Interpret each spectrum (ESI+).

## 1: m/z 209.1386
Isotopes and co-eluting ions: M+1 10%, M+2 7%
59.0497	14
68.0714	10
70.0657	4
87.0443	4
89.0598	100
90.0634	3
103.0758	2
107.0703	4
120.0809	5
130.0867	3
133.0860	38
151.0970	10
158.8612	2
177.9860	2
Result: Composition C9H21O5+; not identified further. (p = 1.00). It comes off at 270 s. Energy setting: 30.
Annotated peaks: 151.0970: C6H15O4+ loss of C3H6O | 107.0703: C4H11O3+ | 89.0598: C4H9O2+ | 59.0497: C3H7O+

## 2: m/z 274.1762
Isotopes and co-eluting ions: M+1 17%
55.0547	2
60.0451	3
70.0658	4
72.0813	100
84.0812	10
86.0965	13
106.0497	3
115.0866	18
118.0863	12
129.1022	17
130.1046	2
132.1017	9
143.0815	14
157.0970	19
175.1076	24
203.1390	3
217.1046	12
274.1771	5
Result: C12H24N3O4+; most likely C12H23N3O4 as [M+H]+. No structure assigned. (p = 0.99). It comes off at 273 s. Energy setting: 30.
Possible structures for C12H23N3O4 [M+H]+ (probability): Val-Gly-Val, CC(C)C(N)C(=O)NCC(=O)NC(C(=O)O)C(C)C, p=39% | Gly-Val-Val, CC(C)C(NC(=O)C(NC(=O)CN)C(C)C)C(=O)O, p=4% | not listed, p=57%
Annotated peaks: 274.1771: precursor | 175.1076: C7H15N2O3+ loss of C5H9NO | 157.0970: C7H13N2O2+ | 143.0815: C6H11N2O2+ | 132.1017: C6H14NO2+ | 129.1022: C6H13N2O+ | 118.0863: C5H12NO2+ | 115.0866: C5H11N2O+ | 86.0965: C5H12N+ | 84.0812: C5H10N+ | 72.0813: C4H10N+

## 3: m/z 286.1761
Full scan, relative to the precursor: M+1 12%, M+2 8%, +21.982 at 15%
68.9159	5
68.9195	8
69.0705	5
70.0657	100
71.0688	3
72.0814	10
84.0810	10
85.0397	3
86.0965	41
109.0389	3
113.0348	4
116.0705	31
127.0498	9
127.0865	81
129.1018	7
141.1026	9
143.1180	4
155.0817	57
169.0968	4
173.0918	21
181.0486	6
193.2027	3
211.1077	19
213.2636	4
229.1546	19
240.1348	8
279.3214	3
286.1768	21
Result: C13H24N3O4+; most likely C13H23N3O4 as [M+H]+. No structure assigned. (p = 0.97). It comes off at 275 s. Energy setting: 30.
Possible structures for C13H23N3O4 [M+H]+ (probability): Gly-Pro-Ile, CCC(C)C(NC(=O)C1CCCN1C(=O)CN)C(=O)O, p=15% | Gly-Pro-Leu, CC(C)CC(NC(=O)C1CCCN1C(=O)CN)C(=O)O, p=10% | not listed, p=75%
Annotated peaks: 286.1768: precursor | 240.1348: C11H18N3O3+ loss of C2H6O | 229.1546: C11H21N2O3+ loss of C2H3NO | 211.1077: C10H15N2O3+ loss of C3H9NO | 173.0918: C7H13N2O3+ | 155.0817: C7H11N2O2+ | 143.1180: C7H15N2O+ | 141.1026: C7H13N2O+ | 129.1018: C6H13N2O+ | 127.0865: C6H11N2O+ | 127.0498: C5H7N2O2+ | 116.0705: C5H10NO2+ | 113.0348: C4H5N2O2+ | 86.0965: C5H12N+ | 84.0810: C5H10N+ | 72.0814: C4H10N+ | 70.0657: C4H8N+ | 69.0705: C5H9+

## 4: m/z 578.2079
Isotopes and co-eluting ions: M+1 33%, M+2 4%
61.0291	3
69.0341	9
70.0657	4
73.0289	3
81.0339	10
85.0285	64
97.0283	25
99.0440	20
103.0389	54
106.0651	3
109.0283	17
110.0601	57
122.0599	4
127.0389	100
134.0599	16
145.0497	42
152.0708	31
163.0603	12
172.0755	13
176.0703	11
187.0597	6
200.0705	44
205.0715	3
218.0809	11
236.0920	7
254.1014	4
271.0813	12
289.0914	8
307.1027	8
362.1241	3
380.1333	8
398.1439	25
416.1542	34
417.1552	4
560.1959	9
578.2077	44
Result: Composition C24H36NO15+; not identified further. (p = 0.99). It comes off at 276 s. Energy setting: 30.
Annotated peaks: 578.2077: precursor | 560.1959: C24H34NO14+ loss of H2O | 416.1542: C18H26NO10+ | 398.1439: C18H24NO9+ | 380.1333: C18H22NO8+ | 307.1027: C12H19O9+ | 289.0914: C12H17O8+ | 271.0813: C12H15O7+ | 236.0920: C12H14NO4+ | 218.0809: C12H12NO3+ | 200.0705: C12H10NO2+ | 187.0597: C8H11O5+ | 176.0703: C10H10NO2+ | 172.0755: C11H10NO+ | 163.0603: C6H11O5+ | 152.0708: C8H10NO2+ | 145.0497: C6H9O4+ | 134.0599: C8H8NO+ | 127.0389: C6H7O3+ | 122.0599: C7H8NO+ | 110.0601: C6H8NO+ | 109.0283: C6H5O2+ | 103.0389: C4H7O3+ | 99.0440: C5H7O2+ | 97.0283: C5H5O2+ | 85.0285: C4H5O2+ | 81.0339: C5H5O+ | 69.0341: C4H5O+

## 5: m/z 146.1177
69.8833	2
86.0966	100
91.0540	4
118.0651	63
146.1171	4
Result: Composition C7H16NO2+; not identified further. (p = 0.98). It comes off at 266 s. Energy setting: 30.
Annotated peaks: 146.1171: precursor | 86.0966: C5H12N+ loss of C2H4O2

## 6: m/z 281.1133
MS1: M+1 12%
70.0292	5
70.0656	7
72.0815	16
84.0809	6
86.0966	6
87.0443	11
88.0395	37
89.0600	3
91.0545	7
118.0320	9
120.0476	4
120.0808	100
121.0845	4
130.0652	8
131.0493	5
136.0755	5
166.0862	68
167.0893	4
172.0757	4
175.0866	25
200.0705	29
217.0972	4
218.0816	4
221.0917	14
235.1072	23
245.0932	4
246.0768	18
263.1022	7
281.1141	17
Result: Level 2: Asp-Phe | C13H16N2O5 | [M+H]+ | NC(CC(=O)O)C(O)=NC(Cc1ccccc1)C(=O)O. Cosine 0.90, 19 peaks. It comes off at 278 s. Energy setting: 30.
Annotated peaks: 281.1141: precursor | 263.1022: C13H15N2O4+ loss of H2O | 246.0768: C13H12NO4+ loss of H2O + NH3 | 235.1072: C12H15N2O3+ loss of CH2O2 | 221.0917: C11H13N2O3+ from *C(N)C(O)=NC(Cc1ccccc1)C(=O)O | 218.0816: C12H12NO3+ loss of CH5NO2 | 217.0972: C12H13N2O2+ loss of CH2O2 + H2O | 200.0705: C12H10NO2+ loss of CH7NO3 | 175.0866: C10H11N2O+ | 172.0757: C11H10NO+ | 166.0862: C9H12NO2+ | 131.0493: C9H7O+ | 130.0652: C9H8N+ | 120.0808: C8H10N+ phenylalanine immonium | 91.0545: C7H7+ benzyl/tropylium | 88.0395: C3H6NO2+ | 70.0292: C3H4NO+

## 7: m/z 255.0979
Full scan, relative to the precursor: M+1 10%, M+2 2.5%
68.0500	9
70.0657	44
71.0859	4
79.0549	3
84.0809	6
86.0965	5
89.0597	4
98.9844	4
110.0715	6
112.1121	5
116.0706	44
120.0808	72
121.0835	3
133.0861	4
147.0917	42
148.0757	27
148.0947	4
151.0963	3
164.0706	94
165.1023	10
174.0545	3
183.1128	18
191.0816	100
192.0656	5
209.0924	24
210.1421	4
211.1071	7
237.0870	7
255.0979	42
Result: Composition C11H15N2O5+; not identified further. (p = 0.99). It comes off at 280 s. Energy setting: 30.
Annotated peaks: 255.0979: precursor | 237.0870: C11H13N2O4+ loss of H2O | 211.1071: C10H15N2O3+ loss of CO2 | 209.0924: C10H13N2O3+ loss of CH2O2 | 192.0656: C10H10NO3+ loss of CH5NO2 | 191.0816: C10H11N2O2+ loss of CH2O2 + H2O | 183.1128: C9H15N2O2+ loss of C2O3 | 165.1023: C9H13N2O+ loss of C2H2O4 | 164.0706: C9H10NO2+ loss of C2H5NO3 | 148.0757: C9H10NO+ | 147.0917: C9H11N2+ | 120.0808: C8H10N+ | 116.0706: C5H10NO2+ | 86.0965: C5H12N+ | 84.0809: C5H10N+ | 70.0657: C4H8N+ | 68.0500: C4H6N+

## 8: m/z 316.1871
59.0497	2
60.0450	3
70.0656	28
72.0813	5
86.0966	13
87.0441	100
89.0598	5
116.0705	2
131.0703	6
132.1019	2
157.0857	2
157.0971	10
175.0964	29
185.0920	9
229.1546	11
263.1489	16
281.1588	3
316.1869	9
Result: C14H26N3O5+; most likely C14H25N3O5 as [M+H]+. No structure assigned. (p = 0.99). It comes off at 277 s. Energy setting: 30.
Possible structures for C14H25N3O5 [M+H]+ (probability): Ser-Pro-Ile, CCC(C)C(NC(=O)C1CCCN1C(=O)C(N)CO)C(=O)O, p=6% | Ser-Pro-Leu, CC(C)CC(NC(=O)C1CCCN1C(=O)C(N)CO)C(=O)O, p=4% | not listed, p=90%
Annotated peaks: 316.1869: precursor | 229.1546: C11H21N2O3+ loss of C3H5NO2 | 185.0920: C8H13N2O3+ | 175.0964: C8H15O4+ | 157.0971: C7H13N2O2+ | 131.0703: C6H11O3+ | 89.0598: C4H9O2+ | 87.0441: C4H7O2+ | 86.0966: C5H12N+ | 72.0813: C4H10N+ | 70.0656: C4H8N+

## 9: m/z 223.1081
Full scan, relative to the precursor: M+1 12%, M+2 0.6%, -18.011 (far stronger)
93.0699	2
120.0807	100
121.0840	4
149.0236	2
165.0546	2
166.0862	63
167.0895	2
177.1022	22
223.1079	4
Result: C11H14N2O3, seen as [M+H]+. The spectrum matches Glycyl-L-phenylalanine, NCC(=O)NC(Cc1ccccc1)C(=O)O (MSI level 2). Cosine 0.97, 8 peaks. It comes off at 271 s. Energy setting: 30.
Annotated peaks: 223.1079: precursor | 177.1022: C10H13N2O+ loss of CH2O2 | 166.0862: C9H12NO2+ from *NC(Cc1ccccc1)C(=O)O | 165.0546: C9H9O3+ loss of C2H6N2 | 120.0807: C8H10N+ phenylalanine immonium | 93.0699: C7H9+ from *Cc1ccccc1

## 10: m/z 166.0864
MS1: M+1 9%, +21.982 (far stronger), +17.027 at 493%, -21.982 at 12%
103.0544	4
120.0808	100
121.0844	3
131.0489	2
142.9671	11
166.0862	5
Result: Composition C9H12NO2+; not identified further. Class: Carboxylic acids and derivatives. May be an in-source fragment. (p = 1.00) May be an in-source fragment of scan 6. It comes off at 276 s. Energy setting: 30.
Annotated peaks: 166.0862: precursor | 120.0808: C8H10N+ loss of CH2O2

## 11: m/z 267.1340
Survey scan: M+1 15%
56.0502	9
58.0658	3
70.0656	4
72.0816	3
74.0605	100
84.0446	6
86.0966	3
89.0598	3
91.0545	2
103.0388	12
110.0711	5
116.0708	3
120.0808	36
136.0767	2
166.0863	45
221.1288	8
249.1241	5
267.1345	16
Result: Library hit: H-Thr-Phe-OH; C13H18N2O4; [M+H]+; c1ccccc1CC(NC(=O)C(N)C(C)O)C(=O)O. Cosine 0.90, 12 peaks. It comes off at 269 s. Energy setting: 30.
Annotated peaks: 267.1345: precursor | 249.1241: C13H17N2O3+ loss of H2O | 221.1288: C12H17N2O2+ loss of CH2O2 | 166.0863: C9H12NO2+ from *NC(Cc1ccccc1)C(=O)O | 136.0767: C8H10NO+ | 120.0808: C8H10N+ phenylalanine immonium | 91.0545: C7H7+ benzyl/tropylium | 86.0966: C5H12N+ | 84.0446: C4H6NO+ | 74.0605: C3H8NO+ | 72.0816: C4H10N+ | 70.0656: C4H8N+ | 58.0658: C3H8N+ | 56.0502: C3H6N+

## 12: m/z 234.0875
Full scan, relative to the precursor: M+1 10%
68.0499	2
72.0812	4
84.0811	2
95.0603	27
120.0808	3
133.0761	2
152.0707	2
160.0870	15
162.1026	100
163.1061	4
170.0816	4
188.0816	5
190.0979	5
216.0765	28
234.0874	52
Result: Composition C11H12N3O3+; not identified further. (p = 0.97). It comes off at 276 s. Energy setting: 30.
Possible structures for C11H11N3O3 [M+H]+ (probability): O=Cc1cccn1C(Cc1cnc[nH]1)C(=O)O (in silico), p=16% | not listed, p=84%
Annotated peaks: 234.0874: precursor | 216.0765: C11H10N3O2+ loss of H2O | 190.0979: C10H12N3O+ loss of CO2 | 188.0816: C10H10N3O+ loss of CH2O2 | 162.1026: C9H12N3+ loss of C2O3 | 160.0870: C9H10N3+ loss of C2H2O3 | 95.0603: C5H7N2+

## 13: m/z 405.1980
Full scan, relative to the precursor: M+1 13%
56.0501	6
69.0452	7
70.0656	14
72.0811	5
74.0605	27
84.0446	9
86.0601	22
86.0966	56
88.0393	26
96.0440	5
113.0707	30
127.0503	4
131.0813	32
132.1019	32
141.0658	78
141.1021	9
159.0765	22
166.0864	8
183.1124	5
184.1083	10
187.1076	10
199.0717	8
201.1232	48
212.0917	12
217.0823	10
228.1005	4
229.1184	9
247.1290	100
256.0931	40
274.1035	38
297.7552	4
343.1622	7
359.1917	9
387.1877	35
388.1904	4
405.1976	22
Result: C16H29N4O8+; most likely C16H28N4O8 as [M+H]+. No structure assigned. (p = 1.00). It comes off at 268 s. Energy setting: 30.
Possible structures for C16H28N4O8 [M+H]+ (probability): CC(C)CC(NC(=O)C(CC(=O)O)NC(=O)C(NC(=O)CN)C(C)O)C(=O)O (in silico), p=10% | CCC(C)C(NC(=O)C(CC(=O)O)NC(=O)C(NC(=O)CN)C(C)O)C(=O)O (in silico), p=4% | not listed, p=86%
Annotated peaks: 405.1976: precursor | 387.1877: C16H27N4O7+ loss of H2O | 359.1917: C15H27N4O6+ loss of CH2O2 | 343.1622: C14H23N4O6+ loss of C2H6O2 | 274.1035: C10H16N3O6+ | 256.0931: C10H14N3O5+ | 247.1290: C10H19N2O5+ | 229.1184: C10H17N2O4+ | 217.0823: C8H13N2O5+ | 212.0917: C10H14NO4+ | 201.1232: C9H17N2O3+ | 199.0717: C8H11N2O4+ | 187.1076: C8H15N2O3+ | 184.1083: C8H14N3O2+ | 183.1124: C9H15N2O2+ | 166.0864: C9H12NO2+ | 159.0765: C6H11N2O3+ | 141.1021: C7H13N2O+ | 141.0658: C6H9N2O2+ | 132.1019: C6H14NO2+ | 131.0813: C5H11N2O2+ | 113.0707: C5H9N2O+ | 96.0440: C5H6NO+ | 88.0393: C3H6NO2+ | 86.0966: C5H12N+ | 86.0601: C4H8NO+ | 84.0446: C4H6NO+ | 74.0605: C3H8NO+ | 72.0811: C4H10N+ | 70.0656: C4H8N+ | 69.0452: C3H5N2+ | 56.0501: C3H6N+

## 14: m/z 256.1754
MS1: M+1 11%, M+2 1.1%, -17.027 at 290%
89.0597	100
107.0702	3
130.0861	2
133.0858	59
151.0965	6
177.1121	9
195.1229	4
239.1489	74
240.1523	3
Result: Best structure, with high confidence: pentaethylene glycol, OCCOCCOCCOCCOCCO (C10H22O6, [M+NH4]+). (p = 0.91). It comes off at 269 s. Energy setting: 30.
Possible structures for C10H22O6 [M+NH4]+ (probability): pentaethylene glycol, OCCOCCOCCOCCOCCO, p=91% | not listed, p=9%
Annotated peaks: 239.1489: C10H23O6+ loss of NH3 | 177.1121: C8H17O4+ from *CCOCCOCCOCCO | 151.0965: C6H15O4+ from *OCCOCCOCCO | 89.0597: C4H9O2+ from *CCOCCO

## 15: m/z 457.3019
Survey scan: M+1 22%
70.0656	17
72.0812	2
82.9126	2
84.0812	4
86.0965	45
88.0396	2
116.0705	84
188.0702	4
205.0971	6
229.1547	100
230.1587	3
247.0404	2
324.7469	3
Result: Composition C22H41N4O6+; not identified further. Class: Carboxylic acids and derivatives. (p = 0.99). It comes off at 274 s. Energy setting: 30.
Annotated peaks: 229.1547: C11H21N2O3+ | 205.0971: C11H13N2O2+ | 188.0702: C11H10NO2+ | 116.0705: C5H10NO2+ | 86.0965: C5H12N+ | 70.0656: C4H8N+

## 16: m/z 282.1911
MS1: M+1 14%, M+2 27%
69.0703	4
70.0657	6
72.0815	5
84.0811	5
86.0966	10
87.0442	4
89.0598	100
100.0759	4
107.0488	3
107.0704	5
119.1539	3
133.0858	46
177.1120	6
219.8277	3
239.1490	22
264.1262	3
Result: Composition C12H28NO6+; not identified further. (p = 0.99). It comes off at 269 s. Energy setting: 30.
Annotated peaks: 239.1490: C10H23O6+ loss of C2H5N | 177.1120: C8H17O4+ | 107.0704: C4H11O3+ | 100.0759: C5H10NO+ | 89.0598: C4H9O2+ | 87.0442: C4H7O2+ | 86.0966: C5H12N+ | 84.0811: C5H10N+ | 72.0815: C4H10N+ | 70.0657: C4H8N+

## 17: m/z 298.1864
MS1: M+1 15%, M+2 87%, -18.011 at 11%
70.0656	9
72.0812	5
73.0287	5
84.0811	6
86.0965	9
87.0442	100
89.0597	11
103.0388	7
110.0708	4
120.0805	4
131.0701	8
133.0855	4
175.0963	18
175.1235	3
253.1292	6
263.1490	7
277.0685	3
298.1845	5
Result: C12H28NO7+; most likely C12H24O7 as [M+NH4]+. No structure assigned. (p = 0.97). It comes off at 280 s. Energy setting: 30.
Possible structures for C12H24O7 [M+NH4]+ (probability): O=CCOCCOCCOCCOCCOCCO, p=14% | 1,4,7,10,13,16-hexaoxacyclooctadecan-2-ol, OC1COCCOCCOCCOCCOCCO1, p=6% | not listed, p=80%
Annotated peaks: 298.1845: precursor | 263.1490: C12H23O6+ loss of H2O + NH3 | 253.1292: C10H21O7+ loss of C2H7N | 131.0701: C6H11O3+ | 103.0388: C4H7O3+ | 89.0597: C4H9O2+ | 87.0442: C4H7O2+ | 73.0287: C3H5O2+

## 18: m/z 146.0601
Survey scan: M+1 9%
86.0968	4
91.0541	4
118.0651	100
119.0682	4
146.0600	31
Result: Composition C9H8NO+; not identified further. May be an in-source fragment. (p = 1.00). It comes off at 272 s. Energy setting: 30.
Annotated peaks: 146.0600: precursor | 118.0651: C8H8N+ loss of CO | 91.0541: C7H7+ loss of C2HNO

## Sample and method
Acquired on: Thermo Scientific Q Exactive Plus
